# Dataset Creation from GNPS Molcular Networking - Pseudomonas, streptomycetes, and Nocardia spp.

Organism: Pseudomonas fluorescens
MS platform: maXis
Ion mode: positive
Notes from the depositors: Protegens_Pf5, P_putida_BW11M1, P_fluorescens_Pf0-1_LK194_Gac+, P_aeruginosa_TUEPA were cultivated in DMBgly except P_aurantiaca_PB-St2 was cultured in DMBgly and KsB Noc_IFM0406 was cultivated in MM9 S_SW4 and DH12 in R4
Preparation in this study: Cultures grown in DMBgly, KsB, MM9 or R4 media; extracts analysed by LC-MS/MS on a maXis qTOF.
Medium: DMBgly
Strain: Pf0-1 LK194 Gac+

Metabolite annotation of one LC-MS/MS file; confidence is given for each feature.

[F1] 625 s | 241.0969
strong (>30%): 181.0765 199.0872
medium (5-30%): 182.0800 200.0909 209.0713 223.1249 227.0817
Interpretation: Likely formula C14H12N2O2 ([M+H]+, ion C14H13N2O2+). (p = 0.95).
Fragment ions: 181.0765 C12H9N2+ loss of C2H4O2 | 199.0872 C12H11N2O+ loss of C2H2O | 209.0713 C13H9N2O+ loss of CH4O | 227.0817 C13H11N2O2+ loss of CH2

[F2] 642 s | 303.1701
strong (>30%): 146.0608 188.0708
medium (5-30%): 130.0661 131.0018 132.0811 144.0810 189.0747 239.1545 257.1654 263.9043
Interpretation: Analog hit: a known compound | CCC(C)C(NC(Cc1c[nH]c2ccccc12)C(=O)O)C(=O)O | [M+H]+ | delta -15.9949 | -O. Formula C17H22N2O3, [M+H]+. The formula is firmer than the structure.
Fragment ions: 130.0661 C9H8N+ | 132.0811 C9H10N+ | 144.0810 C10H10N+ | 146.0608 C9H8NO+ | 188.0708 C11H10NO2+ | 257.1654 C16H21N2O+ loss of CH2O2

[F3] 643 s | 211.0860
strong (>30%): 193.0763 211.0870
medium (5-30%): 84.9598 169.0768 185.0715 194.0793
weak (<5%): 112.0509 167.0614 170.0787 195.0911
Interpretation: The ion is C13H11N2O+. (p = 1.00).
Fragment ions: 167.0614 C11H7N2+ loss of C2H4O | 169.0768 C11H9N2+ loss of C2H2O | 185.0715 C11H9N2O+ loss of C2H2 | 193.0763 C13H9N2+ loss of H2O | 211.0870 precursor

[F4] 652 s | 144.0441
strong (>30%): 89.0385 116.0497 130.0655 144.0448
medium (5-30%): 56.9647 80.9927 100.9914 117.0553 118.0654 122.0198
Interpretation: The ion is C9H6NO+. (p = 1.00).
Possible structures for C9H7NO2 [M+H-H2O]+ (probability): Indole-3-carboxylic acid, O=C(O)c1c[nH]c2ccccc12 13% | not listed 87%
Fragment ions: 89.0385 C7H5+ loss of C2HNO | 116.0497 C8H6N+ loss of CO | 144.0448 precursor

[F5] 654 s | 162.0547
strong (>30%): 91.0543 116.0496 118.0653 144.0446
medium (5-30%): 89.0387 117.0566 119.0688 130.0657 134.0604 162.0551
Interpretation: [M+H]+ of Indole-3-carboxylic acid (C9H7NO2); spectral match. O=C(O)c1c[nH]c2ccccc12.
Fragment ions: 89.0387 C7H5+ loss of C2H3NO2 | 91.0543 C7H7+ loss of C2HNO2 | 116.0496 C8H6N+ loss of CH2O2 | 117.0566 C8H7N+• | 118.0653 C8H8N+ loss of CO2 | 144.0446 C9H6NO+ loss of H2O | 162.0551 precursor

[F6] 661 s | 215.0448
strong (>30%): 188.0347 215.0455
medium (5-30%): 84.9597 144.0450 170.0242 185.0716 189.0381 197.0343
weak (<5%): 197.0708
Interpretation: Likely formula C11H6N2O3 ([M+H]+, ion C11H7N2O3+). (p = 0.93).
Possible structures for C11H6N2O3 [M+H]+ (probability): 1H-Pyrido[3,4-b]indole-1,3 4(2H,9H)-trione, O=C1N=C(O)c2[nH]c3ccccc3c2C1=O 17% | not listed 83%
Fragment ions: 144.0450 C9H6NO+ loss of C2HNO2 | 188.0347 C10H6NO3+ loss of HCN | 215.0455 precursor

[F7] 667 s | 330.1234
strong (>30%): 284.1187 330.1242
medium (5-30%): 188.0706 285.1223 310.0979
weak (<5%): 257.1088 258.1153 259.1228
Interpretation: Likely formula C20H15N3O2 ([M+H]+, ion C20H16N3O2+). (p = 0.84).
Possible structures for C20H15N3O2 [M+H]+ (probability): O=C(O)C1Cc2c([nH]c3ccccc23)C(c2c[nH]c3ccccc23)=N1 (in silico) 16% | O=C1NC(O)C2=C1N1c3ccccc3CC1c1[nH]c3ccccc3c12 6% | not listed 78%
Fragment ions: 188.0706 C11H10NO2+ | 257.1088 C18H13N2+ loss of C2H3NO2 | 259.1228 C18H15N2+ loss of C2HNO2 | 284.1187 C19H14N3+ loss of CH2O2 | 330.1242 precursor

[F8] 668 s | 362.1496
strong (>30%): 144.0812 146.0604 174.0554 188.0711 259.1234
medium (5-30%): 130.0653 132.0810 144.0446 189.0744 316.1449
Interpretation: Likely formula C21H19N3O3 ([M+H]+, ion C21H20N3O3+). (p = 1.00).
Possible structures for C21H19N3O3 [M+H]+ (probability): Indole-3-acetyl-L-tryptophan, O=C(Cc1c[nH]c2ccccc12)NC(Cc1c[nH]c2ccccc12)C(=O)O 17% | O=C(CNC(Cc1c[nH]c2ccccc12)C(=O)O)c1c[nH]c2ccccc12 (in silico) 6% | not listed 77%
Fragment ions: 130.0653 C9H8N+ | 132.0810 C9H10N+ | 144.0446 C9H6NO+ | 144.0812 C10H10N+ | 146.0604 C9H8NO+ | 174.0554 C10H8NO2+ | 188.0711 C11H10NO2+ | 259.1234 C18H15N2+ | 316.1449 C20H18N3O+ loss of CH2O2

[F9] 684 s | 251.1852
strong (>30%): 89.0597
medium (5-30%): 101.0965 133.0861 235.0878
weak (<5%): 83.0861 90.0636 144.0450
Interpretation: Level 3: C12H26O5 | [M+H]+ | Tetraethyleneglycol monobutyl ether or isomer | CCCCOCCOCCOCCOCCO.
Fragment ions: 83.0861 C6H11+ | 89.0597 C4H9O2+ | 101.0965 C6H13O+ | 133.0861 C6H13O3+

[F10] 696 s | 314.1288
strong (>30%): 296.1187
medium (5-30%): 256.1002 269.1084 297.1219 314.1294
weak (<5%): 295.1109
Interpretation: Likely formula C20H15N3O ([M+H]+, ion C20H16N3O+). (p = 0.91).
Possible structures for C20H15N3O [M+H]+ (probability): OC1CNc2c1c1c3ccccc3[nH]c1c1[nH]c3ccccc3c21 (in silico) 14% | not listed 86%
Fragment ions: 269.1084 C19H13N2+ loss of CH3NO | 296.1187 C20H14N3+ loss of H2O | 314.1294 precursor

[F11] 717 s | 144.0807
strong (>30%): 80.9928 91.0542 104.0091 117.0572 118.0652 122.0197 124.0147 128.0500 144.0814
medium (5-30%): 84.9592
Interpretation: The ion is C10H10N+. (p = 1.00).
Fragment ions: 91.0542 C7H7+ loss of C3H3N | 117.0572 C8H7N+• | 118.0652 C8H8N+ loss of C2H2 | 128.0500 C9H6N+ loss of CH4 | 144.0814 precursor

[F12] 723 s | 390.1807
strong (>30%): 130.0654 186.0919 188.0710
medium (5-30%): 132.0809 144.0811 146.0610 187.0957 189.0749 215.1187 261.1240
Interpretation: Likely formula C23H23N3O3 ([M+H]+, ion C23H24N3O3+). (p = 0.99).
Possible structures for C23H23N3O3 [M+H]+ (probability): O=C(CCCc1c[nH]c2ccccc12)NC(Cc1c[nH]c2ccccc12)C(=O)O 11% | not listed 89%
Fragment ions: 130.0654 C9H8N+ | 132.0809 C9H10N+ | 144.0811 C10H10N+ | 146.0610 C9H8NO+ | 186.0919 C12H12NO+ | 188.0710 C11H10NO2+ | 215.1187 C13H15N2O+ | 261.1240 C14H17N2O3+

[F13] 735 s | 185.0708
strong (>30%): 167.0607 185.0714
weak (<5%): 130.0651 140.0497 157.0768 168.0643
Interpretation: Likely formula C11H8N2O ([M+H]+, ion C11H9N2O+). (p = 0.98).
Fragment ions: 130.0651 C9H8N+ loss of C2HNO | 140.0497 C10H6N+ loss of CH3NO | 157.0768 C10H9N2+ loss of CO | 167.0607 C11H7N2+ loss of H2O | 185.0714 precursor

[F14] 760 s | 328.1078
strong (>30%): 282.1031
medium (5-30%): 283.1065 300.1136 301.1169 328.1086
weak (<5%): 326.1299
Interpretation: Likely formula C20H13N3O2 ([M+H]+, ion C20H14N3O2+). (p = 0.96).
Possible structures for C20H13N3O2 [M+H]+ (probability): 1-(1H-indol-3-yl)-9H-pyrido[3,4-b]indole-3-carboxylic acid, O=C(O)c1cc2c([nH]c3ccccc32)c(-c2c[nH]c3ccccc23)n1 45% | Bisindolylmaleimide, O=C1N=C(O)C(c2c[nH]c3ccccc23)=C1c1c[nH]c2ccccc12 7% | 5,8-diphenylpyrido[3,4-d]pyridazine-7-carboxylic acid, O=C(O)c1nc(-c2ccccc2)c2cnncc2c1-c1ccccc1 5% | O=C1NC(O)c2c1c1c3ccccc3[nH]c1c1[nH]c3ccccc3c21 3% | not listed 40%
Fragment ions: 282.1031 C19H12N3+ loss of CH2O2 | 300.1136 C19H14N3O+ loss of CO | 328.1086 precursor

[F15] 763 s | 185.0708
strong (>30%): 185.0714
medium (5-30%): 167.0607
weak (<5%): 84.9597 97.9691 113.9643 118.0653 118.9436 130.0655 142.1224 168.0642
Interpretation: Likely formula C11H8N2O ([M+H]+, ion C11H9N2O+). (p = 0.96).
Possible structures for C11H8N2O [M+H]+ (probability): Oc1cc2cccnc2c2[nH]ccc12 (in silico) 7% | N#Cc1c(O)cc(N)c2ccccc12 (in silico) 6% | not listed 87%
Fragment ions: 118.0653 C8H8N+ loss of C3HNO | 130.0655 C9H8N+ loss of C2HNO | 167.0607 C11H7N2+ loss of H2O | 185.0714 precursor

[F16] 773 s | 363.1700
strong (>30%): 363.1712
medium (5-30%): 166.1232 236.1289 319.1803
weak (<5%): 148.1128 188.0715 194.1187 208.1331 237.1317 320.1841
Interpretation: Likely formula C22H22N2O3 ([M+H]+, ion C22H23N2O3+). (p = 0.82).
Fragment ions: 148.1128 C10H14N+ | 166.1232 C10H16NO+ | 188.0715 C11H10NO2+ | 194.1187 C11H16NO2+ | 208.1331 C12H18NO2+ | 236.1289 C13H18NO3+ | 319.1803 C21H23N2O+ loss of CO2 | 363.1712 precursor

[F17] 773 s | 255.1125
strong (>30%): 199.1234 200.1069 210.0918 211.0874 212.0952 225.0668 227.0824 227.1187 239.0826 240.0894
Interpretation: The ion is C15H15N2O2+. (p = 0.99).
Fragment ions: 199.1234 C13H15N2+ loss of C2O2 | 200.1069 C13H14NO+ loss of C2HNO | 210.0918 C14H12NO+ loss of CH3NO | 211.0874 C13H11N2O+ loss of C2H4O | 212.0952 C13H12N2O+• | 225.0668 C13H9N2O2+ loss of C2H6 | 227.0824 C13H11N2O2+ loss of C2H4 | 227.1187 C14H15N2O+ loss of CO | 239.0826 C14H11N2O2+ loss of CH4 | 240.0894 C14H12N2O2+•

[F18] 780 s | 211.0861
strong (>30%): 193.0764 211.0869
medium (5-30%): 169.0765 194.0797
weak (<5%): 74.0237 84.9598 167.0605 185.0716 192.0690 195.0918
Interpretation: The ion is C13H11N2O+. Class: Harmala alkaloids. (p = 1.00).
Fragment ions: 169.0765 C11H9N2+ loss of C2H2O | 185.0716 C11H9N2O+ loss of C2H2 | 193.0764 C13H9N2+ loss of H2O | 211.0869 precursor

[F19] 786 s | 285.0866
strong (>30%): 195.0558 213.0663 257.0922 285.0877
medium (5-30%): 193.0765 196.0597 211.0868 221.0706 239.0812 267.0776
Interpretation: Likely formula C15H12N2O4 ([M+H]+, ion C15H13N2O4+). Class: Harmala alkaloids. (p = 0.80).
Possible structures for C15H12N2O4 [M+H]+ (probability): O=C(O)c1cc2c([nH]c3ccccc32)c(C(=O)CCO)n1 (in silico) 11% | CC(O)C(=O)c1nc(C(=O)O)cc2c1[nH]c1ccccc12 (in silico) 4% | not listed 85%
Fragment ions: 193.0765 C13H9N2+ loss of C2H4O4 | 195.0558 C12H7N2O+ loss of C3H6O3 | 211.0868 C13H11N2O+ loss of C2H2O3 | 213.0663 C12H9N2O2+ loss of C3H4O2 | 221.0706 C14H9N2O+ loss of CH2O2 + H2O | 239.0812 C14H11N2O2+ loss of CH2O2 | 257.0922 C14H13N2O3+ loss of CO | 267.0776 C15H11N2O3+ loss of H2O | 285.0877 precursor

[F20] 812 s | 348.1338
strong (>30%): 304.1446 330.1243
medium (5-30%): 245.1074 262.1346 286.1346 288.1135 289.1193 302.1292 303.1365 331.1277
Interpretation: Likely formula C20H17N3O3 ([M+H]+, ion C20H18N3O3+). (p = 0.97).
Fragment ions: 245.1074 C17H13N2+ | 262.1346 C17H16N3+ loss of C3H2O3 | 286.1346 C19H16N3+ loss of CH2O3 | 288.1135 C18H14N3O+ loss of C2H4O2 | 302.1292 C19H16N3O+ loss of CH2O2 | 303.1365 C19H17N3O+• | 304.1446 C19H18N3O+ loss of CO2 | 330.1243 C20H16N3O2+ loss of H2O

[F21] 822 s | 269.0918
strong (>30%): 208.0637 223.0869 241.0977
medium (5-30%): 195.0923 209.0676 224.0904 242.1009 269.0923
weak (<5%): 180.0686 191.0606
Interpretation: The ion is C15H13N2O3+. (p = 1.00).
Fragment ions: 191.0606 C13H7N2+ loss of C2H6O3 | 195.0923 C13H11N2+ loss of C2H2O3 | 208.0637 C13H8N2O+• | 223.0869 C14H11N2O+ loss of CH2O2 | 241.0977 C14H13N2O2+ loss of CO | 269.0923 precursor

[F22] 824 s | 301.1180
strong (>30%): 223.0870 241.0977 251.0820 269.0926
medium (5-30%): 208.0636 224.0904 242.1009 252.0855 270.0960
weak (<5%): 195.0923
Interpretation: Likely formula C16H16N2O4 ([M+H]+, ion C16H17N2O4+). (p = 0.97).
Fragment ions: 208.0636 C13H8N2O+• | 223.0870 C14H11N2O+ loss of C2H6O3 | 241.0977 C14H13N2O2+ loss of C2H4O2 | 251.0820 C15H11N2O2+ loss of CH6O2 | 269.0926 C15H13N2O3+ loss of CH4O

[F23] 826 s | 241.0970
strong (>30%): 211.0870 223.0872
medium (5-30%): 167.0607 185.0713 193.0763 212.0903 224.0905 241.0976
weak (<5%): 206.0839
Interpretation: The ion is C14H13N2O2+. (p = 1.00).
Fragment ions: 167.0607 C11H7N2+ loss of C3H6O2 | 185.0713 C11H9N2O+ loss of C3H4O | 193.0763 C13H9N2+ loss of CH4O2 | 211.0870 C13H11N2O+ loss of CH2O | 223.0872 C14H11N2O+ loss of H2O | 241.0976 precursor

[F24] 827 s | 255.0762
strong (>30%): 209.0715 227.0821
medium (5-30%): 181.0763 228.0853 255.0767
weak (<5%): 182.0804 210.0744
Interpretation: Likely formula C14H10N2O3 ([M+H]+, ion C14H11N2O3+). (p = 0.99).
Possible structures for C14H10N2O3 [M+H]+ (probability): 9H-Pyrido(3,4-b)indole-3-carboxylic acid, 1-acetyl-, CC(=O)c1nc(C(=O)O)cc2c1[nH]c1ccccc12 15% | O=C(O)c1cc2c([nH]c3ccccc32)c(C=CO)n1 (in silico) 10% | not listed 75%
Fragment ions: 181.0763 C12H9N2+ loss of C2H2O3 | 209.0715 C13H9N2O+ loss of CH2O2 | 227.0821 C13H11N2O2+ loss of CO | 255.0767 precursor

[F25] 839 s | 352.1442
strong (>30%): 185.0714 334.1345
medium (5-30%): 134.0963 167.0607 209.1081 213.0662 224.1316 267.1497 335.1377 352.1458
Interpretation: Likely formula C23H17N3O ([M+H]+, ion C23H18N3O+). Class: Harmala alkaloids. (p = 0.98).
Fragment ions: 167.0607 C11H7N2+ | 185.0714 C11H9N2O+ | 209.1081 C14H13N2+ | 334.1345 C23H16N3+ loss of H2O | 352.1458 precursor

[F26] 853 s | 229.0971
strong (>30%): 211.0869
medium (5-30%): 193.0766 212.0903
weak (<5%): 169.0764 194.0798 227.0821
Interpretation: The ion is C13H13N2O2+. (p = 0.99).
Fragment ions: 193.0766 C13H9N2+ loss of 2 H2O | 211.0869 C13H11N2O+ loss of H2O

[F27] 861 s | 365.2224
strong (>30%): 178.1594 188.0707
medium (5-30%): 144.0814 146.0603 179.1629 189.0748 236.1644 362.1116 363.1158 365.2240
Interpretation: The ion is C23H29N2O2+. (p = 0.97).
Fragment ions: 144.0814 C10H10N+ | 146.0603 C9H8NO+ | 178.1594 C12H20N+ | 188.0707 C11H10NO2+ | 236.1644 C14H22NO2+ | 365.2240 precursor

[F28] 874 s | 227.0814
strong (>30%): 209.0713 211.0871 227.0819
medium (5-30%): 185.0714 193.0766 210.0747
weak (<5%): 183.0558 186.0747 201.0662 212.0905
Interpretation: The ion is C13H11N2O2+. (p = 1.00).
Fragment ions: 183.0558 C11H7N2O+ loss of C2H4O | 185.0714 C11H9N2O+ loss of C2H2O | 201.0662 C11H9N2O2+ loss of C2H2 | 209.0713 C13H9N2O+ loss of H2O | 227.0819 precursor

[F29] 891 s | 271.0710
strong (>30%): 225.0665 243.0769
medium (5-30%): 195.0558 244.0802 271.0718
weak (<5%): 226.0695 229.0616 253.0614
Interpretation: Likely formula C14H10N2O4 ([M+H]+, ion C14H11N2O4+). Class: Harmala alkaloids. (p = 0.99).
Possible structures for C14H10N2O4 [M+H]+ (probability): O=C(O)c1cc2c([nH]c3ccccc32)c(C(=O)CO)n1 (in silico) 9% | COC(=O)c1cc2c([nH]c3ccccc32)c(C(=O)O)n1 6% | 1-methoxycarbonyl-9H-pyrido[3,4-b]indole-3-carboxylic acid, COC(=O)c1nc(C(=O)O)cc2c1[nH]c1ccccc12 3% | not listed 82%
Fragment ions: 195.0558 C12H7N2O+ loss of C2H4O3 | 225.0665 C13H9N2O2+ loss of CH2O2 | 243.0769 C13H11N2O3+ loss of CO | 271.0718 precursor

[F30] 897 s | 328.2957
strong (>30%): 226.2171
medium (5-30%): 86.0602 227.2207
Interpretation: Likely formula C18H37N3O2 ([M+H]+, ion C18H38N3O2+). (p = 0.89).
Possible structures for C18H37N3O2 [M+H]+ (probability): CCCCCCCCCCCC(=O)NCCNCCNC(C)=O (in silico) 20% | not listed 80%
Fragment ions: 86.0602 C4H8NO+ | 226.2171 C14H28NO+

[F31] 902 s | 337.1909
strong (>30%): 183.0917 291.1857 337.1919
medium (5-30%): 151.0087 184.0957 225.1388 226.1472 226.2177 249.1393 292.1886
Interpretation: The ion is C21H25N2O2+. (p = 0.99).
Fragment ions: 183.0917 C12H11N2+ | 225.1388 C15H17N2+ | 226.1472 C15H18N2+• | 249.1393 C17H17N2+ loss of C4H8O2 | 291.1857 C20H23N2+ loss of CH2O2 | 337.1919 precursor

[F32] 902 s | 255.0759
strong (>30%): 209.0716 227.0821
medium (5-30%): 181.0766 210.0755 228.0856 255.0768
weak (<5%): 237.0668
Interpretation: Likely formula C14H10N2O3 ([M+H]+, ion C14H11N2O3+). (p = 0.99).
Possible structures for C14H10N2O3 [M+H]+ (probability): 9H-Pyrido(3,4-b)indole-3-carboxylic acid, 1-acetyl-, CC(=O)c1nc(C(=O)O)cc2c1[nH]c1ccccc12 15% | O=C(O)c1cc2c([nH]c3ccccc32)c(C=CO)n1 (in silico) 10% | not listed 75%
Fragment ions: 181.0766 C12H9N2+ loss of C2H2O3 | 209.0716 C13H9N2O+ loss of CH2O2 | 227.0821 C13H11N2O2+ loss of CO | 255.0768 precursor

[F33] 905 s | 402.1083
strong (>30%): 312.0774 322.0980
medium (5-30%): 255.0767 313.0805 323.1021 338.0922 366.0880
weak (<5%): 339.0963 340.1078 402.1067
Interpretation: The ion is C22H16N3O5+. (p = 0.97).
Fragment ions: 255.0767 C14H11N2O3+ | 312.0774 C19H10N3O2+ loss of C3H6O3 | 322.0980 C21H12N3O+ loss of CH4O4 | 338.0922 C21H12N3O2+ loss of CH2O2 + H2O | 366.0880 C22H12N3O3+ loss of 2 H2O | 402.1067 precursor

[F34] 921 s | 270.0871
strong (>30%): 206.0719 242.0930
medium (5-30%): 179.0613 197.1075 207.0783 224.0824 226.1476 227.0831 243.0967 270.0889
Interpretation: Likely formula C14H11N3O3 ([M+H]+, ion C14H12N3O3+). (p = 0.90).
Fragment ions: 179.0613 C12H7N2+ loss of C2H5NO3 | 206.0719 C13H8N3+ loss of CH2O2 + H2O | 224.0824 C13H10N3O+ loss of CH2O2 | 242.0930 C13H12N3O2+ loss of CO | 270.0889 precursor

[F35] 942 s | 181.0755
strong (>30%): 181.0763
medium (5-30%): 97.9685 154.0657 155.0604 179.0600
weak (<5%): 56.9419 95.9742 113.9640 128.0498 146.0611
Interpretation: Likely formula C12H8N2 ([M+H]+, ion C12H9N2+). (p = 0.95).
Possible structures for C12H8N2 [M+H]+ (probability): 1,10-Phenanthroline, c1cnc2c(c1)ccc1cccnc12 13% | 1,7-phenanthroline, c1cnc2c(c1)ccc1ncccc12 5% | not listed 82%
Fragment ions: 128.0498 C9H6N+ loss of C3H3N | 154.0657 C11H8N+ loss of HCN | 155.0604 C10H7N2+ loss of C2H2 | 181.0763 precursor

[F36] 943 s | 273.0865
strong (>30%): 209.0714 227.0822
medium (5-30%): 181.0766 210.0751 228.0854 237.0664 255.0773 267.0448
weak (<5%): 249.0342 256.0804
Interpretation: Likely formula C14H12N2O4 ([M+H]+, ion C14H13N2O4+). (p = 0.99).
Possible structures for C14H12N2O4 [M+H]+ (probability): dichotomine B, O=C(O)c1cc2c([nH]c3ccccc32)c(C(O)CO)n1 35% | not listed 65%
Fragment ions: 181.0766 C12H9N2+ loss of C2H4O4 | 209.0714 C13H9N2O+ loss of CH2O2 + H2O | 227.0822 C13H11N2O2+ loss of CH2O2 | 237.0664 C14H9N2O2+ loss of 2 H2O | 255.0773 C14H11N2O3+ loss of H2O

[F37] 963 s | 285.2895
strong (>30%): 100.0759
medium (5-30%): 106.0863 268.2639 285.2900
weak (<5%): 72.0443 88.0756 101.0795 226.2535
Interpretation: Likely formula C17H36N2O ([M+H]+, ion C17H37N2O+). (p = 0.99).
Possible structures for C17H36N2O [M+H]+ (probability): CCCCCCCCCCCCNCCCNC(C)=O (in silico) 21% | CCCCCCCCCCCNCCCCNC(C)=O 7% | not listed 72%
Fragment ions: 72.0443 C3H6NO+ | 88.0756 C4H10NO+ | 100.0759 C5H10NO+ | 268.2639 C17H34NO+ loss of NH3 | 285.2900 precursor

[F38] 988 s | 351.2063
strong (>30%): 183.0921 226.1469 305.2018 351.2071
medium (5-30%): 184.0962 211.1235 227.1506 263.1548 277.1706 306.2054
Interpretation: Likely formula C22H26N2O2 ([M+H]+, ion C22H27N2O2+). (p = 0.99).
Fragment ions: 183.0921 C12H11N2+ | 211.1235 C14H15N2+ | 226.1469 C15H18N2+• | 263.1548 C18H19N2+ loss of C4H8O2 | 277.1706 C19H21N2+ loss of C3H6O2 | 305.2018 C21H25N2+ loss of CH2O2 | 351.2071 precursor
